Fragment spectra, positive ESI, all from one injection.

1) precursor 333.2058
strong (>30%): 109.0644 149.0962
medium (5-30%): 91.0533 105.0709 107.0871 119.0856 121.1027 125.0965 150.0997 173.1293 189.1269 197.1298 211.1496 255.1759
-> Composition C20H29O4+; not identified further. Retention 8.8 min.
Assigned peaks: 189.1269 = C13H17O+; 149.0962 = C10H13O+; 125.0965 = C8H13O+; 119.0856 = C9H11+; 109.0644 = C7H9O+; 91.0533 = C7H7+

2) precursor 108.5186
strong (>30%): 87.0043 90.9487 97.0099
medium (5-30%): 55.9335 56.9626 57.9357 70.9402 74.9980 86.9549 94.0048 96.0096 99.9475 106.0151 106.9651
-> Unassigned. Retention 8.8 min.

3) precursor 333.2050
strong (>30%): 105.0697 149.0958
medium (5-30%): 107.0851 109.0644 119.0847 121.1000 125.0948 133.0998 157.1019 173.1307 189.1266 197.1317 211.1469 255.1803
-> Composition C20H29O4+; not identified further. Retention 8.8 min.
Assigned peaks: 211.1469 = C16H19+; 197.1317 = C15H17+; 189.1266 = C13H17O+; 157.1019 = C12H13+; 149.0958 = C10H13O+; 119.0847 = C9H11+; 109.0644 = C7H9O+; 107.0851 = C8H11+; 105.0697 = C8H9+

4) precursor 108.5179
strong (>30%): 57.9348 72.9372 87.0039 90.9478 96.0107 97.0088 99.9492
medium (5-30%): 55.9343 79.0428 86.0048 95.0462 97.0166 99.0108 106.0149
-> No annotation. Retention 9.0 min.

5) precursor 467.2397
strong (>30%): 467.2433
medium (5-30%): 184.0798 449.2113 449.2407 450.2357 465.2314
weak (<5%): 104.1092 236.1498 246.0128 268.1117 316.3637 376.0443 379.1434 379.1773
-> No confident match or formula. Retention 9.0 min.

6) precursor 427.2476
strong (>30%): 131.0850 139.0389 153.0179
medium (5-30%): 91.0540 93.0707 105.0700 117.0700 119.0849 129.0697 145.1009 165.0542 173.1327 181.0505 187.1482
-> Composition C26H35O5+; not identified further. Retention 9.0 min.
Assigned peaks: 187.1482 = C14H19+; 173.1327 = C13H17+; 165.0542 = C9H9O3+; 153.0179 = C7H5O4+; 145.1009 = C11H13+; 139.0389 = C7H7O3+; 131.0850 = C10H11+; 129.0697 = C10H9+; 119.0849 = C9H11+; 117.0700 = C9H9+; 105.0700 = C8H9+; 93.0707 = C7H9+; 91.0540 = C7H7+

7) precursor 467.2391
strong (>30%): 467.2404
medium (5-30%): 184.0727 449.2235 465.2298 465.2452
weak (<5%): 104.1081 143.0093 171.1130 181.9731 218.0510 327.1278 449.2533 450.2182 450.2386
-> Not annotated. Retention 9.1 min.

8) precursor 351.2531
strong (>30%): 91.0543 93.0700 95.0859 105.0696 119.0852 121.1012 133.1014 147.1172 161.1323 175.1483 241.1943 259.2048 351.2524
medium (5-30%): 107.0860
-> Composition C21H35O4+; not identified further. Retention 9.1 min.
Assigned peaks: 351.2524 = C21H35O4+ (precursor); 259.2048 = C18H27O+ (C3H8O3 lost); 241.1943 = C18H25+; 175.1483 = C13H19+; 161.1323 = C12H17+; 147.1172 = C11H15+; 133.1014 = C10H13+; 121.1012 = C9H13+; 119.0852 = C9H11+; 107.0860 = C8H11+; 105.0696 = C8H9+; 95.0859 = C7H11+; 93.0700 = C7H9+; 91.0543 = C7H7+

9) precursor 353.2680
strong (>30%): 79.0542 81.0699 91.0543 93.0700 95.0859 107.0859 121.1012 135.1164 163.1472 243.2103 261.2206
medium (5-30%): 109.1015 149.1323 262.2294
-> Composition C21H37O4+; not identified further. Class: Fatty Acyls. Retention 9.4 min.
Assigned peaks: 262.2294 = C18H30O+•; 261.2206 = C18H29O+ (C3H8O3 lost); 243.2103 = C18H27+; 163.1472 = C12H19+; 149.1323 = C11H17+; 135.1164 = C10H15+; 121.1012 = C9H13+; 109.1015 = C8H13+; 107.0859 = C8H11+; 95.0859 = C7H11+; 93.0700 = C7H9+; 91.0543 = C7H7+; 81.0699 = C6H9+; 79.0542 = C6H7+

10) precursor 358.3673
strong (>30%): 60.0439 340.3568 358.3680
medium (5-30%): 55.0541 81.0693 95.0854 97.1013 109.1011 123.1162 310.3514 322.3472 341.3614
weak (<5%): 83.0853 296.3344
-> Likely formula C22H47NO2 ([M+H]+, ion C22H48NO2+). Retention 9.5 min.
Assigned peaks: 358.3680 = C22H48NO2+ (precursor); 340.3568 = C22H46NO+ (H2O lost); 322.3472 = C22H44N+ (2 H2O lost); 123.1162 = C9H15+; 109.1011 = C8H13+; 97.1013 = C7H13+; 95.0854 = C7H11+; 83.0853 = C6H11+; 81.0693 = C6H9+; 60.0439 = C2H6NO+; 55.0541 = C4H7+

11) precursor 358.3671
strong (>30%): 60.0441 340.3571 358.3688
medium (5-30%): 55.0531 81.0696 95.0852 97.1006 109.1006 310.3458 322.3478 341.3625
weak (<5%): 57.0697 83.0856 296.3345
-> Likely formula C22H47NO2 ([M+H]+, ion C22H48NO2+). Retention 9.5 min.
Assigned peaks: 358.3688 = C22H48NO2+ (precursor); 340.3571 = C22H46NO+ (H2O lost); 322.3478 = C22H44N+ (2 H2O lost); 310.3458 = C21H44N+ (CH4O2 lost); 109.1006 = C8H13+; 97.1006 = C7H13+; 95.0852 = C7H11+; 83.0856 = C6H11+; 81.0696 = C6H9+; 60.0441 = C2H6NO+; 57.0697 = C4H9+

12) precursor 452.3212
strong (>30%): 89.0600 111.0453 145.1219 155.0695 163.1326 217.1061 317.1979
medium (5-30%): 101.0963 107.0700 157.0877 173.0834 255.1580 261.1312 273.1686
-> Composition C22H46NO8+; not identified further. Retention 9.7 min.
Assigned peaks: 217.1061 = C10H17O5+; 173.0834 = C11H11NO+•; 163.1326 = C8H19O3+; 157.0877 = C11H11N+•; 155.0695 = C8H11O3+; 145.1219 = C8H17O2+; 107.0700 = C4H11O3+; 101.0963 = C6H13O+; 89.0600 = C4H9O2+

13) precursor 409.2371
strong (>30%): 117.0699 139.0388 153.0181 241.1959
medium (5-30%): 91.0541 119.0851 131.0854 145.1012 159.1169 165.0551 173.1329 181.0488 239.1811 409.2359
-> Ion formula probably C26H33O4+. Retention 9.8 min.
Assigned peaks: 409.2359 = C26H33O4+ (precursor); 241.1959 = C18H25+; 181.0488 = C9H9O4+; 173.1329 = C13H17+; 165.0551 = C9H9O3+; 159.1169 = C12H15+; 153.0181 = C7H5O4+; 145.1012 = C11H13+; 139.0388 = C7H7O3+; 131.0854 = C10H11+; 119.0851 = C9H11+; 117.0699 = C9H9+; 91.0541 = C7H7+

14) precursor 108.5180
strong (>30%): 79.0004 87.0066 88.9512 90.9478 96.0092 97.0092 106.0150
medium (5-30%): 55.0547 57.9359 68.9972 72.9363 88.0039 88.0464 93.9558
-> No confident match or formula. Retention 9.8 min.

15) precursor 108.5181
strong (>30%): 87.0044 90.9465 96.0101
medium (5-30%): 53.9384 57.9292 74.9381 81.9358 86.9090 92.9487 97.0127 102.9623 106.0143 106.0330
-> Unknown. Retention 9.8 min.

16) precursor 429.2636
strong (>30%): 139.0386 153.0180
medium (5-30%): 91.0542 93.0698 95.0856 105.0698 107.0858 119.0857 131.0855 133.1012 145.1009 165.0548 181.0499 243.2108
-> Likely formula C26H36O5 ([M+H]+, ion C26H37O5+). Retention 9.8 min.
Candidates for C26H36O5 [M+H]+, with the chance of each: CCCC(O)CC=CCC=CCC=CCC=CCCCC(=O)c1c(O)cc(O)cc1O (0.49); none of these (0.51)
Assigned peaks: 243.2108 = C18H27+; 181.0499 = C9H9O4+; 165.0548 = C9H9O3+; 153.0180 = C7H5O4+; 145.1009 = C11H13+; 139.0386 = C7H7O3+; 133.1012 = C10H13+; 131.0855 = C10H11+; 119.0857 = C9H11+; 107.0858 = C8H11+; 105.0698 = C8H9+; 95.0856 = C7H11+; 93.0698 = C7H9+; 91.0542 = C7H7+

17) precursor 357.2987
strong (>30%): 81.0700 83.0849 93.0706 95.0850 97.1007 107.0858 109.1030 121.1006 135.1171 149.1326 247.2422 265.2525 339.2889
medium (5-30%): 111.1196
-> [M+H]+ of MG 18:1, C21H40O4. Retention 9.8 min.
Assigned peaks: 339.2889 = C21H39O3+ (H2O lost); 265.2525 = C18H33O+ (C3H8O3 lost); 247.2422 = C18H31+; 149.1326 = C11H17+; 135.1171 = C10H15+; 121.1006 = C9H13+; 107.0858 = C8H11+; 97.1007 = C7H13+; 95.0850 = C7H11+; 93.0706 = C7H9+; 83.0849 = C6H11+; 81.0700 = C6H9+

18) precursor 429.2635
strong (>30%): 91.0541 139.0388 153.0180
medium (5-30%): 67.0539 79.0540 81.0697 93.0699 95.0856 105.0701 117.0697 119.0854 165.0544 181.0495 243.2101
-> Likely formula C26H36O5 ([M+H]+, ion C26H37O5+). Retention 9.9 min.
Candidates for C26H36O5 [M+H]+, with the chance of each: CCCC(O)CC=CCC=CCC=CCC=CCCCC(=O)c1c(O)cc(O)cc1O (0.49); none of these (0.51)
Assigned peaks: 243.2101 = C18H27+; 181.0495 = C9H9O4+; 165.0544 = C9H9O3+; 153.0180 = C7H5O4+; 139.0388 = C7H7O3+; 119.0854 = C9H11+; 117.0697 = C9H9+; 105.0701 = C8H9+; 95.0856 = C7H11+; 93.0699 = C7H9+; 91.0541 = C7H7+; 81.0697 = C6H9+; 79.0540 = C6H7+; 67.0539 = C5H7+

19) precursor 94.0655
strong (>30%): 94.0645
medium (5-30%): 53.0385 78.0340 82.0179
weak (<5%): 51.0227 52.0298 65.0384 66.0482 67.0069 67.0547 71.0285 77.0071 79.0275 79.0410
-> Composition C6H8N+; not identified further. Class: Pyridines and derivatives. Retention 10.0 min.
Assigned peaks: 94.0645 = C6H8N+ (precursor); 79.0410 = C5H5N+•; 78.0340 = C5H4N+ (CH4 lost); 67.0547 = C5H7+ (HCN lost); 65.0384 = C5H5+ (CH3N lost); 53.0385 = C4H5+ (C2H3N lost); 51.0227 = C4H3+ (C2H5N lost)

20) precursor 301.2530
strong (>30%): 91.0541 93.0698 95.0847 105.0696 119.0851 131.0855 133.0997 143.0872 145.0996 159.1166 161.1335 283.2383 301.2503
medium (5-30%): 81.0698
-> Composition C21H33O+; not identified further. Retention 10.0 min.
Candidates, with the chance of each: henicosa-6,9,12,15,18-pentaen-2-one, CCC=CCC=CCC=CCC=CCC=CCCCC(C)=O as [M+H]+ (0.41); 17-hydroxyhenicosa-6,9,12,15-tetraen-2-one, CCCCC(O)C=CCC=CCC=CCC=CCCCC(C)=O as [M+H-H2O]+ (0.04); none of these (0.55)
Assigned peaks: 301.2503 = C21H33O+ (precursor); 159.1166 = C12H15+; 131.0855 = C10H11+; 119.0851 = C9H11+; 105.0696 = C8H9+; 95.0847 = C7H11+; 93.0698 = C7H9+; 91.0541 = C7H7+; 81.0698 = C6H9+

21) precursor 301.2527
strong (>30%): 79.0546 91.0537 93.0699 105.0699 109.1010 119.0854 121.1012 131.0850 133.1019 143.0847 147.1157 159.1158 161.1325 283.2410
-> Composition C21H33O+; not identified further. Retention 10.0 min.
Candidates, with the chance of each: henicosa-6,9,12,15,18-pentaen-2-one, CCC=CCC=CCC=CCC=CCC=CCCCC(C)=O as [M+H]+ (0.41); 17-hydroxyhenicosa-6,9,12,15-tetraen-2-one, CCCCC(O)C=CCC=CCC=CCC=CCCCC(C)=O as [M+H-H2O]+ (0.04); none of these (0.55)
Assigned peaks: 283.2410 = C21H31+ (H2O lost); 161.1325 = C12H17+; 159.1158 = C12H15+; 143.0847 = C11H11+; 133.1019 = C10H13+; 131.0850 = C10H11+; 121.1012 = C9H13+; 119.0854 = C9H11+; 109.1010 = C8H13+; 105.0699 = C8H9+; 93.0699 = C7H9+; 91.0537 = C7H7+; 79.0546 = C6H7+

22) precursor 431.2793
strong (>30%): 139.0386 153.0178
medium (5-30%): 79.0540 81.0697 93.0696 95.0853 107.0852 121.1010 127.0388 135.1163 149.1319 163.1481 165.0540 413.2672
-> Likely formula C26H38O5 ([M+H]+, ion C26H39O5+). Retention 10.0 min.
Assigned peaks: 413.2672 = C26H37O4+ (H2O lost); 165.0540 = C9H9O3+; 163.1481 = C12H19+; 153.0178 = C7H5O4+; 149.1319 = C11H17+; 139.0386 = C7H7O3+; 135.1163 = C10H15+; 127.0388 = C6H7O3+; 121.1010 = C9H13+; 107.0852 = C8H11+; 95.0853 = C7H11+; 93.0696 = C7H9+; 81.0697 = C6H9+; 79.0540 = C6H7+

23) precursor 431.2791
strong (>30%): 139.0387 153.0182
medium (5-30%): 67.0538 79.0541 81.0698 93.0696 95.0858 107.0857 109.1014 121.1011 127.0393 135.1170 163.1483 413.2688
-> Composition C26H39O5+; not identified further. Retention 10.1 min.
Assigned peaks: 413.2688 = C26H37O4+ (H2O lost); 163.1483 = C12H19+; 153.0182 = C7H5O4+; 139.0387 = C7H7O3+; 135.1170 = C10H15+; 127.0393 = C6H7O3+; 121.1011 = C9H13+; 109.1014 = C8H13+; 107.0857 = C8H11+; 95.0858 = C7H11+; 93.0696 = C7H9+; 81.0698 = C6H9+; 79.0541 = C6H7+; 67.0538 = C5H7+

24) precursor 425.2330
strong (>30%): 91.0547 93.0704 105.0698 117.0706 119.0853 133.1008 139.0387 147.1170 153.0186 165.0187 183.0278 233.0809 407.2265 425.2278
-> Composition C26H33O5+; not identified further. Retention 10.1 min.
Assigned peaks: 425.2278 = C26H33O5+ (precursor); 233.0809 = C13H13O4+; 183.0278 = C8H7O5+; 165.0187 = C8H5O4+; 153.0186 = C7H5O4+; 147.1170 = C11H15+; 139.0387 = C7H7O3+; 133.1008 = C10H13+; 119.0853 = C9H11+; 117.0706 = C9H9+; 105.0698 = C8H9+; 93.0704 = C7H9+; 91.0547 = C7H7+

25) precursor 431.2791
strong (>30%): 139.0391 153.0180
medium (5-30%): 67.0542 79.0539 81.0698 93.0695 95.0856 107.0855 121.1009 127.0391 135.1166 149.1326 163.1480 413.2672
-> Composition C26H39O5+; not identified further. Retention 10.1 min.
Assigned peaks: 413.2672 = C26H37O4+ (H2O lost); 163.1480 = C12H19+; 153.0180 = C7H5O4+; 149.1326 = C11H17+; 139.0391 = C7H7O3+; 135.1166 = C10H15+; 127.0391 = C6H7O3+; 121.1009 = C9H13+; 107.0855 = C8H11+; 95.0856 = C7H11+; 93.0695 = C7H9+; 81.0698 = C6H9+; 79.0539 = C6H7+; 67.0542 = C5H7+

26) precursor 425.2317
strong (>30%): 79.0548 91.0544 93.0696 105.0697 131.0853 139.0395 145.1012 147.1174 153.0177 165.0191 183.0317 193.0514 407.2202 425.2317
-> Composition C26H33O5+; not identified further. Retention 10.1 min.
Assigned peaks: 425.2317 = C26H33O5+ (precursor); 407.2202 = C26H31O4+ (H2O lost); 165.0191 = C8H5O4+; 153.0177 = C7H5O4+; 147.1174 = C11H15+; 145.1012 = C11H13+; 139.0395 = C7H7O3+; 131.0853 = C10H11+; 105.0697 = C8H9+; 93.0696 = C7H9+; 91.0544 = C7H7+; 79.0548 = C6H7+

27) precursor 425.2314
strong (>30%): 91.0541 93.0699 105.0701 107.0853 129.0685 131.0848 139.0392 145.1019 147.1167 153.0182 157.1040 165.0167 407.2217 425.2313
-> Composition C26H33O5+; not identified further. Retention 10.1 min.
Assigned peaks: 425.2313 = C26H33O5+ (precursor); 407.2217 = C26H31O4+ (H2O lost); 153.0182 = C7H5O4+; 147.1167 = C11H15+; 145.1019 = C11H13+; 139.0392 = C7H7O3+; 131.0848 = C10H11+; 107.0853 = C8H11+; 105.0701 = C8H9+; 93.0699 = C7H9+; 91.0541 = C7H7+

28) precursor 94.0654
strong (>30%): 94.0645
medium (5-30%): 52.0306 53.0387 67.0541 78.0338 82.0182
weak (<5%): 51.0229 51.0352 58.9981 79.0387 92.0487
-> Composition C6H8N+; not identified further. Retention 10.1 min.
Assigned peaks: 94.0645 = C6H8N+ (precursor); 78.0338 = C5H4N+ (CH4 lost); 67.0541 = C5H7+ (HCN lost); 53.0387 = C4H5+ (C2H3N lost); 51.0229 = C4H3+ (C2H5N lost)

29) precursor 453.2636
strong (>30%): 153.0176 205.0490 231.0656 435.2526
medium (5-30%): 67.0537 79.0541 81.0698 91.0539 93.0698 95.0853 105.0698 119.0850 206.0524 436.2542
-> Ion formula probably C28H37O5+. Retention 10.2 min.
Assigned peaks: 435.2526 = C28H35O4+ (H2O lost); 231.0656 = C13H11O4+; 205.0490 = C11H9O4+; 153.0176 = C7H5O4+; 119.0850 = C9H11+; 105.0698 = C8H9+; 95.0853 = C7H11+; 93.0698 = C7H9+; 91.0539 = C7H7+; 81.0698 = C6H9+; 79.0541 = C6H7+; 67.0537 = C5H7+

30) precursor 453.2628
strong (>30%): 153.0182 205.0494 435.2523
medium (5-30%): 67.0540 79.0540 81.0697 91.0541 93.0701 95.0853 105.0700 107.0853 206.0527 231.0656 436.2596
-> Ion formula probably C28H37O5+. Retention 10.2 min.
Assigned peaks: 436.2596 = C28H36O4+•; 435.2523 = C28H35O4+ (H2O lost); 231.0656 = C13H11O4+; 205.0494 = C11H9O4+; 153.0182 = C7H5O4+; 107.0853 = C8H11+; 105.0700 = C8H9+; 95.0853 = C7H11+; 93.0701 = C7H9+; 91.0541 = C7H7+; 81.0697 = C6H9+; 79.0540 = C6H7+; 67.0540 = C5H7+

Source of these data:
Organism: Dictyotales
MS platform: UHPLC-ESI-MS qTof
Preparation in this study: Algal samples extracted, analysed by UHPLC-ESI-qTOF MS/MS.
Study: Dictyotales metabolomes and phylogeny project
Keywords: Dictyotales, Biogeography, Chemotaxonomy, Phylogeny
